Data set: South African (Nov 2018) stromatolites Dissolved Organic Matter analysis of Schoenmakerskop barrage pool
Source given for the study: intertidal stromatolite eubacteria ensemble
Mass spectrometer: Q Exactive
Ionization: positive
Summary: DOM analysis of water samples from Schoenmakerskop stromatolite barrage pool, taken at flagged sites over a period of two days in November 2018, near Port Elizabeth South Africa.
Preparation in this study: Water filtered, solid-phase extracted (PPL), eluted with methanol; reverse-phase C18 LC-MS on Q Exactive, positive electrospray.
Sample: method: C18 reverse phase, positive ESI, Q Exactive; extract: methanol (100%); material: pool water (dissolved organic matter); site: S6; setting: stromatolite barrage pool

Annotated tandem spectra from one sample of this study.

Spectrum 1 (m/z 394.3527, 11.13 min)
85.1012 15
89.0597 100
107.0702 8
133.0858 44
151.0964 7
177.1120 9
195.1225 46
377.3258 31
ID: Likely formula C21H44O5 ([M+NH4]+, ion C21H48NO5+). Class: Organooxygen compounds.
Annotated peaks: m/z 377.3258 C21H45O5+; m/z 195.1225 C8H19O5+; m/z 151.0964 C6H15O4+; m/z 107.0702 C4H11O3+; m/z 85.1012 C6H13+
Structure candidates for C21H44O5 [M+NH4]+, most likely first: 2-[2-[2-(2-tridecoxyethoxy)ethoxy]ethoxy]ethanol, CCCCCCCCCCCCCOCCOCCOCCOCCO: 0.13; 2-[2-[2-(2-tridecan-7-yloxyethoxy)ethoxy]ethoxy]ethanol, CCCCCCC(CCCCCC)OCCOCCOCCOCCO: 0.06; CCCCCCCCCCCC(C)OCCOCCOCCOCCO (in silico): 0.04; none of these: 0.77

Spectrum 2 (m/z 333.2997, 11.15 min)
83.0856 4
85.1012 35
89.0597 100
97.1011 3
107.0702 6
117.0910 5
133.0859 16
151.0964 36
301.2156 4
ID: The ion is C19H41O4+. Class: Organooxygen compounds.
Annotated peaks: m/z 151.0964 C6H15O4+; m/z 117.0910 C6H13O2+; m/z 107.0702 C4H11O3+; m/z 85.1012 C6H13+

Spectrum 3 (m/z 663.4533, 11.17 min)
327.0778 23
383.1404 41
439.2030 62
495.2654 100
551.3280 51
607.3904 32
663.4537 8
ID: Putatively Tris(2,4-di-tert-butylphenyl)phosphate (C42H63O4P, [M+H]+): CC(C)(C)c1ccc(OP(=O)(Oc2ccc(C(C)(C)C)cc2C(C)(C)C)Oc2ccc(C(C)(C)C)cc2C(C)(C)C)c(C(C)(C)C)c1. (Organic acids and derivatives / Organic phosphoric acids and derivatives).
Annotated peaks: m/z 663.4537 C42H64O4P+ (precursor); m/z 607.3904 C38H56O4P+; m/z 551.3280 C34H48O4P+; m/z 495.2654 C30H40O4P+; m/z 439.2030 C26H32O4P+; m/z 383.1404 C22H24O4P+

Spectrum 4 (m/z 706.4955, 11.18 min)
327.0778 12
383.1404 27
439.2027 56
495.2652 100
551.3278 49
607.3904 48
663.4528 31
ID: Unknown.

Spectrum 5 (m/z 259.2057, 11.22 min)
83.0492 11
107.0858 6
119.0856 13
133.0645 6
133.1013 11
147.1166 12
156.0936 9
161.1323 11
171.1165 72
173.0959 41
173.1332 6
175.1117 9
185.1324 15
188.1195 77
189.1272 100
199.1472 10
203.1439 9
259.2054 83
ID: The ion is C18H27O+.
Annotated peaks: m/z 259.2054 C18H27O+ (precursor); m/z 203.1439 C14H19O+; m/z 199.1472 C15H19+; m/z 189.1272 C13H17O+; m/z 188.1195 C13H16O+•; m/z 185.1324 C14H17+; m/z 175.1117 C12H15O+; m/z 173.1332 C13H17+; m/z 173.0959 C12H13O+; m/z 171.1165 C13H15+; m/z 161.1323 C12H17+; m/z 147.1166 C11H15+; m/z 133.1013 C10H13+; m/z 133.0645 C9H9O+; m/z 119.0856 C9H11+; m/z 107.0858 C8H11+; m/z 83.0492 C5H7O+

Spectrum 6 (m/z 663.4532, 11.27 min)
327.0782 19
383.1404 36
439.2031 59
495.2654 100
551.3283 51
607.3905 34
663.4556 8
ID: [M+H]+, C42H63O4P, CC(C)(C)c1ccc(OP(=O)(Oc2ccc(C(C)(C)C)cc2C(C)(C)C)Oc2ccc(C(C)(C)C)cc2C(C)(C)C)c(C(C)(C)C)c1, Tris(2,4-di-tert-butylphenyl)phosphate [level 2] Stereochemistry is not determined. Compound class: Organic acids and derivatives > Organic phosphoric acids and derivatives.
Annotated peaks: m/z 663.4556 C42H64O4P+ (precursor); m/z 607.3905 C38H56O4P+; m/z 551.3283 C34H48O4P+; m/z 495.2654 C30H40O4P+; m/z 439.2031 C26H32O4P+; m/z 383.1404 C22H24O4P+

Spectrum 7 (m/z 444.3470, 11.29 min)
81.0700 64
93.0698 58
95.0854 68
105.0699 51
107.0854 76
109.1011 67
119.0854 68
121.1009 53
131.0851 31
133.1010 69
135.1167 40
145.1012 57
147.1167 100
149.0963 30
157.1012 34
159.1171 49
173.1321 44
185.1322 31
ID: The ion is C28H46NO3+.
Annotated peaks: m/z 185.1322 C14H17+; m/z 173.1321 C13H17+; m/z 159.1171 C12H15+; m/z 157.1012 C12H13+; m/z 149.0963 C10H13O+; m/z 147.1167 C11H15+; m/z 145.1012 C11H13+; m/z 135.1167 C10H15+; m/z 133.1010 C10H13+; m/z 131.0851 C10H11+; m/z 119.0854 C9H11+; m/z 109.1011 C8H13+; m/z 107.0854 C8H11+; m/z 105.0699 C8H9+; m/z 95.0854 C7H11+; m/z 93.0698 C7H9+; m/z 81.0700 C6H9+

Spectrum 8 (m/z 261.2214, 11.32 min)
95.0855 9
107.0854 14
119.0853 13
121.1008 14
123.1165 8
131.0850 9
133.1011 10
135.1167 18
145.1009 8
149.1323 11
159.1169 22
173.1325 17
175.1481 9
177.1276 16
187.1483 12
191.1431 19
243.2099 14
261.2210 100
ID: The ion is C18H29O+.
Annotated peaks: m/z 261.2210 C18H29O+ (precursor); m/z 243.2099 C18H27+; m/z 191.1431 C13H19O+; m/z 187.1483 C14H19+; m/z 177.1276 C12H17O+; m/z 175.1481 C13H19+; m/z 173.1325 C13H17+; m/z 159.1169 C12H15+; m/z 149.1323 C11H17+; m/z 145.1009 C11H13+; m/z 135.1167 C10H15+; m/z 133.1011 C10H13+; m/z 131.0850 C10H11+; m/z 123.1165 C9H15+; m/z 119.0853 C9H11+; m/z 107.0854 C8H11+; m/z 95.0855 C7H11+
